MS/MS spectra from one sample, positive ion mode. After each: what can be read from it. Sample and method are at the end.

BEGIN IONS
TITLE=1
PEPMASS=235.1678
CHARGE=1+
55.055 12 C4H7+
69.070 13 C5H9+
71.050 37 C4H7O+
81.070 22 C6H9+
93.069 20 C7H9+
95.085 36 C7H11+
99.044 16 C5H7O2+
105.069 16 C8H9+
107.085 22 C8H11+
109.064 11 C7H9O+
109.099 17 C8H13+
119.085 24 C9H11+
121.099 24
123.079 15 C8H11O+
123.114 11
133.100 12
145.099 10
151.111 54 C10H15O+ loss of C5H8O
159.116 13 C12H15+ loss of C3H8O2
161.131 26 C12H17+ loss of C3H6O2
167.142 14 C11H19O+ loss of C4H4O
179.142 100 C12H19O+ loss of C3H4O
END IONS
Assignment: Composition C15H23O2+; not identified further. Confidence 0.99. It comes off at 1661 s.

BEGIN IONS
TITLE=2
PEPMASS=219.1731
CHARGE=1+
55.055 45 C4H7+
65.039 10 C5H5+
67.054 25 C5H7+
69.068 7 C5H9+
77.039 48 C6H5+
79.055 44 C6H7+
81.071 37
91.055 100 C7H7+
93.070 29 C7H9+
95.086 16 C7H11+
103.053 10 C8H7+
105.070 57 C8H9+
107.084 14 C8H11+
115.051 16
117.070 21 C9H9+
119.082 18
121.065 9 C8H9O+ loss of C7H14
129.069 16
130.075 11
131.082 7
143.081 9
145.095 7
END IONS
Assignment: Composition C15H23O+; not identified further. Confidence 1.00. It comes off at 1667 s.

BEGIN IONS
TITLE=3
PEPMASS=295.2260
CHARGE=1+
55.054 46 C4H7+
57.073 24
67.054 94 C5H7+
69.069 50 C5H9+
71.049 23 C4H7O+
71.087 23 C5H11+
79.054 54 C6H7+
81.031 26
81.069 81 C6H9+
85.026 22
91.055 52 C7H7+
93.068 75 C7H9+
95.084 51 C7H11+
105.070 46 C8H9+
107.084 100 C8H11+
109.065 25 C7H9O+
109.101 37 C8H13+
119.086 38 C9H11+
121.101 24
135.080 23 C9H11O+
151.111 38 C10H15O+
163.111 25 C11H15O+
END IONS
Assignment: Tentative composition C18H31O3+. Confidence 0.79. It comes off at 1679 s.

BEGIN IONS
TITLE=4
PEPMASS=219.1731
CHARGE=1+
53.040 10
55.055 36 C4H7+
65.041 7
67.055 36
69.071 10 C5H9+
77.039 44 C6H5+
79.054 51 C6H7+
80.061 6
81.070 38 C6H9+
91.054 100 C7H7+
93.071 26
95.086 20 C7H11+
105.070 69 C8H9+
107.085 11 C8H11+
115.052 11
117.072 12
119.086 25 C9H11+
128.063 9
129.066 12
131.084 9
133.098 14
143.085 15
END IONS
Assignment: Composition C15H23O+; not identified further. Class: Prenol lipids. Confidence 1.00. It comes off at 1689 s.

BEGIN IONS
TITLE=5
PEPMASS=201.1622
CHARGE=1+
55.055 35 C4H7+
65.039 19 C5H5+
67.055 47 C5H7+
77.039 64 C6H5+
79.054 51 C6H7+
81.070 11 C6H9+
91.053 100 C7H7+
93.071 18 C7H9+
104.063 9
105.068 55
106.072 8
109.094 10
115.053 16 C9H7+ loss of C6H14
116.059 14
117.069 11 C9H9+ loss of C6H12
119.085 21 C9H11+ loss of C6H10
128.063 22
129.066 23
130.077 7
131.084 17
142.072 9
145.098 8
END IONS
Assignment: Composition C15H21+; not identified further. Confidence 0.96. It comes off at 1686 s.

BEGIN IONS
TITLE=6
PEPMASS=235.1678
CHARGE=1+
55.054 51 C4H7+
67.055 39 C5H7+
69.070 42 C5H9+
71.050 100 C4H7O+
79.055 25 C6H7+
81.070 59 C6H9+
83.049 15 C5H7O+
91.054 33 C7H7+
93.070 48 C7H9+
95.085 80 C7H11+
105.070 56 C8H9+
107.085 43 C8H11+
109.064 24 C7H9O+
109.100 31 C8H13+
111.081 14 C7H11O+
119.085 45 C9H11+
121.099 25
123.080 32 C8H11O+
123.113 27
133.100 18
151.112 94 C10H15O+ loss of C5H8O
179.142 17 C12H19O+ loss of C3H4O
END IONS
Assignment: Composition C15H23O2+; not identified further. Confidence 0.99. It comes off at 1662 s.
Candidates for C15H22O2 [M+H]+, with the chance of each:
- C=C1C2CCC(C2)C1(C)CC=COC(=O)CC, p=0.06
- 3-methyl-1,1-bis(3-methylbuta-1,3-dienoxy)but-2-ene, C=C(C)C=COC(C=C(C)C)OC=CC(=C)C, p=0.04
- none of these, p=0.90

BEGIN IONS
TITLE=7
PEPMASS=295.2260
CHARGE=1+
55.019 29
55.054 72 C4H7+
57.071 28 C4H9+
67.055 100 C5H7+
69.069 26 C5H9+
71.050 20 C4H7O+
77.038 14 C6H5+
79.054 35 C6H7+
81.033 14 C5H5O+
81.070 62 C6H9+
83.049 14 C5H7O+
83.083 11
91.053 56 C7H7+
93.071 33
95.086 24 C7H11+
105.068 48 C8H9+
107.085 29 C8H11+
117.067 11
119.086 17 C9H11+
131.082 13
147.114 10
156.089 9
END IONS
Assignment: Likely formula C18H30O3 ([M+H]+, ion C18H31O3+). Confidence 0.72. It comes off at 1679 s.

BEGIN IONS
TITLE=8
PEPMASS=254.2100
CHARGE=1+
55.055 18 C4H7+
57.070 14 C4H9+
67.055 48 C5H7+
69.070 32 C5H9+
79.053 18 C6H7+
81.069 58 C6H9+
91.054 32 C7H7+
93.069 57 C7H9+
95.049 14 C6H7O+
95.084 66 C7H11+
105.069 100 C8H9+
107.084 33 C8H11+
109.100 19 C8H13+
117.068 19
119.085 56 C9H11+
121.100 23
131.084 42
133.100 25
145.099 67
159.115 37 C12H15+ loss of C3H13NO2
161.130 16
201.162 14 C15H21+ loss of 2 H2O + NH3
END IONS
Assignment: Likely formula C15H24O2 ([M+NH4]+, ion C15H28NO2+). Confidence 0.96. It comes off at 1682 s.

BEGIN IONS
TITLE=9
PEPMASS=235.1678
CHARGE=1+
55.055 10 C4H7+
69.070 14 C5H9+
71.049 45 C4H7O+
81.070 23 C6H9+
85.064 10 C5H9O+
93.070 17 C7H9+
95.085 34 C7H11+
99.044 14 C5H7O2+
105.069 18 C8H9+
107.085 26 C8H11+
109.100 22 C8H13+
119.084 24 C9H11+
121.100 27
123.080 15 C8H11O+
123.113 15
133.099 10
135.116 10 C10H15+
151.111 55 C10H15O+ loss of C5H8O
159.115 16 C12H15+ loss of C3H8O2
161.131 24 C12H17+ loss of C3H6O2
167.141 18 C11H19O+ loss of C4H4O
179.142 100 C12H19O+ loss of C3H4O
END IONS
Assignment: Composition C15H23O2+; not identified further. Confidence 0.99. It comes off at 1667 s.

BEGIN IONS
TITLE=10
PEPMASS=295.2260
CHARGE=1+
55.055 61 C4H7+
57.071 36 C4H9+
67.054 87 C5H7+
69.071 49 C5H9+
81.070 74 C6H9+
91.054 36 C7H7+
93.069 92 C7H9+
95.085 59 C7H11+
97.101 44 C7H13+
107.084 100 C8H11+
109.100 84 C8H13+
119.083 46
121.099 70
133.100 62
135.079 44 C9H11O+
145.099 47
151.110 52 C10H15O+
161.118 39
163.076 41
163.109 51
185.131 35
277.213 50 C18H29O2+ loss of H2O
END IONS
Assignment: Tentative composition C18H31O3+. Confidence 0.79. It comes off at 1674 s.

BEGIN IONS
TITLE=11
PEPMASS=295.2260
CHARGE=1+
55.018 43 C3H3O+
55.054 100 C4H7+
57.070 34 C4H9+
67.055 84 C5H7+
68.058 17
69.032 27 C4H5O+
69.069 41 C5H9+
71.050 36 C4H7O+
77.039 29 C6H5+
79.054 84 C6H7+
81.070 55 C6H9+
83.049 21 C5H7O+
91.054 62 C7H7+
93.069 75 C7H9+
95.045 23
95.085 50 C7H11+
105.070 56 C8H9+
107.084 46 C8H11+
119.085 27 C9H11+
128.058 15
131.081 15
133.101 20
END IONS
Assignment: Likely formula C18H30O3 ([M+H]+, ion C18H31O3+). Confidence 0.71. It comes off at 1674 s.

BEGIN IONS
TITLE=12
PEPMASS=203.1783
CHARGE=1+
55.053 11 C4H7+
67.055 25 C5H7+
69.069 32 C5H9+
77.040 13
79.053 62 C6H7+
81.070 56 C6H9+
91.054 49 C7H7+
93.070 61 C7H9+
95.085 74 C7H11+
95.122 11
105.069 100 C8H9+ loss of C7H14
105.113 14
107.085 61 C8H11+ loss of C7H12
109.101 46 C8H13+ loss of C7H10
117.066 15
119.084 73 C9H11+ loss of C6H12
121.101 45
133.099 52
135.117 12 C10H15+ loss of C5H8
147.114 69
161.135 15
203.178 26 C15H23+ (precursor)
END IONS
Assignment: Composition C15H23+; not identified further. Confidence 1.00. It comes off at 1684 s.

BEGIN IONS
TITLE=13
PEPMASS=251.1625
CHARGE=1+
67.055 27 C5H7+
69.070 45 C5H9+
71.049 46 C4H7O+
81.070 43 C6H9+
93.069 41 C7H9+
95.085 93 C7H11+
99.044 92 C5H7O2+
105.069 86 C8H9+
107.086 57 C8H11+
109.066 49
109.098 46
119.084 84 C9H11+
123.080 93 C8H11O+
131.086 29
133.100 62
145.101 100
147.116 88 C11H15+
159.115 30 C12H15+ loss of C3H8O3
165.124 28
173.129 31
187.147 37 C14H19+ loss of CH2O2 + H2O
191.139 29
END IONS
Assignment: Likely formula C15H22O3 ([M+H]+, ion C15H23O3+). Confidence 0.87. It comes off at 1654 s.

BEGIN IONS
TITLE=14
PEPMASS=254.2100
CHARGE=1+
55.055 60 C4H7+
67.055 53 C5H7+
69.069 48 C5H9+
79.054 53 C6H7+
81.070 82 C6H9+
91.055 58 C7H7+
93.069 71 C7H9+
95.086 100 C7H11+
105.069 87 C8H9+
107.084 77 C8H11+
109.099 36 C8H13+
117.068 33
119.085 92 C9H11+
121.099 27
131.084 53
133.099 43
145.100 54
146.106 23
159.117 42 C12H15+ loss of C3H13NO2
161.132 25 C12H17+ loss of C3H11NO2
173.132 21 C13H17+ loss of C2H11NO2
201.163 25 C15H21+ loss of 2 H2O + NH3
END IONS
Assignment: Likely formula C15H24O2 ([M+NH4]+, ion C15H28NO2+). Confidence 0.97. It comes off at 1677 s.

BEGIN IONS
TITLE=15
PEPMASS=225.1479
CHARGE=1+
51.023 9 C4H3+
53.039 26 C4H5+
55.018 15 C3H3O+
55.055 100 C4H7+
65.040 8
67.053 24 C5H7+
71.051 11
77.038 26 C6H5+
78.044 9
79.054 23 C6H7+
81.033 42 C5H5O+
81.069 30 C6H9+
83.049 8 C5H7O+
83.083 7
88.032 6
91.053 49 C7H7+
93.067 6
95.079 6
105.067 21
117.068 10 C9H9+
117.093 5
133.063 6
END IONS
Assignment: Likely formula C13H20O3 ([M+H]+, ion C13H21O3+). Confidence 0.90. It comes off at 1651 s.
Candidates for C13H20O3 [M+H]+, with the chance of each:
- Methyl jasmonate, CCC=CCC1C(=O)CCC1CC(=O)OC, p=0.20
- none of these, p=0.80

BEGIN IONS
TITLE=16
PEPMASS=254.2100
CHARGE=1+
55.055 44 C4H7+
67.054 94 C5H7+
69.070 26 C5H9+
71.048 13
77.038 27 C6H5+
79.055 65 C6H7+
81.070 54 C6H9+
91.054 100 C7H7+
93.070 52 C7H9+
95.085 54 C7H11+
105.070 71 C8H9+
106.074 11
107.086 16 C8H11+
108.085 13
109.097 18
117.068 35 C9H9+
119.084 55 C9H11+
130.075 15
131.085 31
133.096 17
145.098 25
159.113 19
END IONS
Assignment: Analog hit: rosiptor | C=C1CCC2C(CN)C(C3(C)CCC(O)CC3CO)CCC12C | [M+H]+ | delta -68.0626 | -C5H8. Likely C15H27NO2, observed as [M+H]+. Likely change: a prenyl unit removed. The formula is firmer than the structure. It comes off at 1683 s.

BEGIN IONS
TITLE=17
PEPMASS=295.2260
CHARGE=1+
55.056 45
57.068 39
67.053 55 C5H7+
69.071 39 C5H9+
71.085 72 C5H11+
81.070 65 C6H9+
83.083 42
93.070 79 C7H9+
95.085 96 C7H11+
97.100 51 C7H13+
105.071 41
107.086 100 C8H11+
109.063 37 C7H9O+
109.101 65 C8H13+
119.085 43 C9H11+
121.099 37
135.077 50
135.115 61 C10H15+
145.098 44
151.111 76 C10H15O+
163.074 52
185.132 36
END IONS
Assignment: Likely formula C18H30O3 ([M+H]+, ion C18H31O3+). Class: Fatty Acyls. Confidence 0.71. It comes off at 1678 s.

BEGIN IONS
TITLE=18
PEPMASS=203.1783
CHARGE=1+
55.017 6
55.055 51 C4H7+
55.083 8
65.041 16
67.054 51 C5H7+
77.039 69 C6H5+
79.055 52 C6H7+
80.058 6
81.072 33
82.996 8
91.054 100 C7H7+
92.060 11
93.070 38 C7H9+
95.083 25
103.052 12
105.070 49 C8H9+ loss of C7H14
115.054 10
117.068 20 C9H9+ loss of C6H14
119.082 17
129.067 9
130.071 9
133.098 6
END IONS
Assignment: Composition C15H23+; not identified further. Confidence 0.92. It comes off at 1685 s.

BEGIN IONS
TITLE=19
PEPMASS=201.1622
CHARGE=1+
55.054 26 C4H7+
67.055 56 C5H7+
77.038 12 C6H5+
79.053 27 C6H7+
81.069 35 C6H9+
91.054 87 C7H7+
93.067 35
95.085 24 C7H11+
105.069 100 C8H9+ loss of C7H12
107.085 13 C8H11+ loss of C7H10
115.050 11
116.056 15
117.067 33
119.084 41 C9H11+ loss of C6H10
121.097 11
128.061 14
129.068 19
130.077 13
131.083 23
133.101 17
145.101 12
159.115 18 C12H15+ loss of C3H6
END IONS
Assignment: Composition C15H21+; not identified further. Confidence 0.96. It comes off at 1686 s.

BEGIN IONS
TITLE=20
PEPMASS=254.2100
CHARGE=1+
69.070 11 C5H9+
79.053 14 C6H7+
81.070 26 C6H9+
85.065 12 C5H9O+
93.071 25 C7H9+
95.048 11 C6H7O+
95.085 46 C7H11+
105.071 24 C8H9+
107.085 28 C8H11+
109.099 24 C8H13+
119.086 35 C9H11+
121.099 29
131.085 21
133.098 21
135.115 12 C10H15+
145.098 46
147.116 13
159.115 28 C12H15+ loss of C3H13NO2
161.132 28 C12H17+ loss of C3H11NO2
201.163 100 C15H21+ loss of 2 H2O + NH3
202.166 14
219.172 20 C15H23O+ loss of H2O + NH3
END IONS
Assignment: Likely formula C15H24O2 ([M+NH4]+, ion C15H28NO2+). Confidence 0.92. It comes off at 1682 s.

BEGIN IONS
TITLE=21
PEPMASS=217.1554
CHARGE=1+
55.054 30 C4H7+
67.055 32 C5H7+
69.069 31 C5H9+
79.053 22 C6H7+
81.069 22 C6H9+
91.054 100 C7H7+
93.070 44 C7H9+
95.085 29 C7H11+
105.069 72 C8H9+
107.086 16 C8H11+
115.052 11 C9H7+
117.070 35 C9H9+
119.085 46 C9H11+ loss of C6H10O
129.067 15
131.084 34
133.099 35
142.078 28
143.084 16 C11H11+ loss of C4H10O
145.099 17
156.091 11
157.098 22
159.116 14 C12H15+ loss of C3H6O
END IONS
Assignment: Composition C15H21O+; not identified further. Confidence 1.00. It comes off at 1678 s.

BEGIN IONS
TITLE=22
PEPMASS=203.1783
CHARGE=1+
55.055 57 C4H7+
67.054 63 C5H7+
69.069 21 C5H9+
77.039 39 C6H5+
79.055 80 C6H7+
81.070 85 C6H9+
81.106 12
91.054 92 C7H7+
93.070 54 C7H9+
95.085 40 C7H11+
103.056 18
105.069 100 C8H9+ loss of C7H14
107.083 28
109.101 40 C8H13+ loss of C7H10
110.101 14
117.067 16
119.083 86
121.101 17
131.082 13
133.099 17
145.099 12
147.115 19 C11H15+ loss of C4H8
END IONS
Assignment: Composition C15H23+; not identified further. Confidence 1.00. It comes off at 1685 s.

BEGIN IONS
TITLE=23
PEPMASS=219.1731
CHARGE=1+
53.038 13 C4H5+
55.017 13 C3H3O+
55.054 59 C4H7+
67.054 46 C5H7+
69.069 22 C5H9+
77.040 65 C6H5+
79.054 82 C6H7+
81.069 63 C6H9+
91.054 100 C7H7+
93.071 31 C7H9+
95.085 19 C7H11+
103.052 14 C8H7+
105.069 97 C8H9+
107.083 12
109.066 13 C7H9O+
115.054 23 C9H7+
117.071 21 C9H9+
119.085 40 C9H11+
121.070 13
128.059 14
129.066 22
130.075 19
END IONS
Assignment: Composition C15H23O+; not identified further. Confidence 1.00. It comes off at 1657 s.

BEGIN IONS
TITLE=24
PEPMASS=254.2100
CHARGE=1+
55.055 54 C4H7+
57.069 14 C4H9+
67.055 82 C5H7+
69.070 17 C5H9+
77.037 34 C6H5+
79.054 54 C6H7+
81.070 60 C6H9+
91.053 100 C7H7+
93.070 35 C7H9+
95.049 16 C6H7O+
95.085 59 C7H11+
103.057 9
105.069 87 C8H9+
107.085 21 C8H11+
117.069 20 C9H9+
119.083 33
129.069 13
130.077 10
131.085 26
133.101 10
145.099 24
159.116 11 C12H15+ loss of C3H13NO2
END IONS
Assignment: Composition C15H28NO2+; not identified further. Confidence 0.99. It comes off at 1677 s.

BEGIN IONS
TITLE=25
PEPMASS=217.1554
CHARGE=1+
55.054 29 C4H7+
65.040 8 C5H5+
67.055 20 C5H7+
69.070 8 C5H9+
77.039 26 C6H5+
79.054 34 C6H7+
81.071 17 C6H9+
91.055 100 C7H7+
93.070 18 C7H9+
95.086 8 C7H11+
103.052 7
105.069 51 C8H9+
115.053 9 C9H7+
117.069 20 C9H9+
119.085 12 C9H11+ loss of C6H10O
128.063 12
129.068 20
130.074 7
131.084 15
141.068 18
142.075 13
143.082 8
END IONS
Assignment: Composition C15H21O+; not identified further. Confidence 1.00. It comes off at 1678 s.

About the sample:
Source: Sarcandra hainanensis
Mass spectrometer: 6520B Q-TOF LC/MS
Preparation in this study: Plant extract analysed by UPLC-MS/MS on an Agilent 6520B Q-TOF in positive mode, with separate acquisitions for precursor ranges 200-400, 400-600 and 600-1000.
Material: plant extract
Title: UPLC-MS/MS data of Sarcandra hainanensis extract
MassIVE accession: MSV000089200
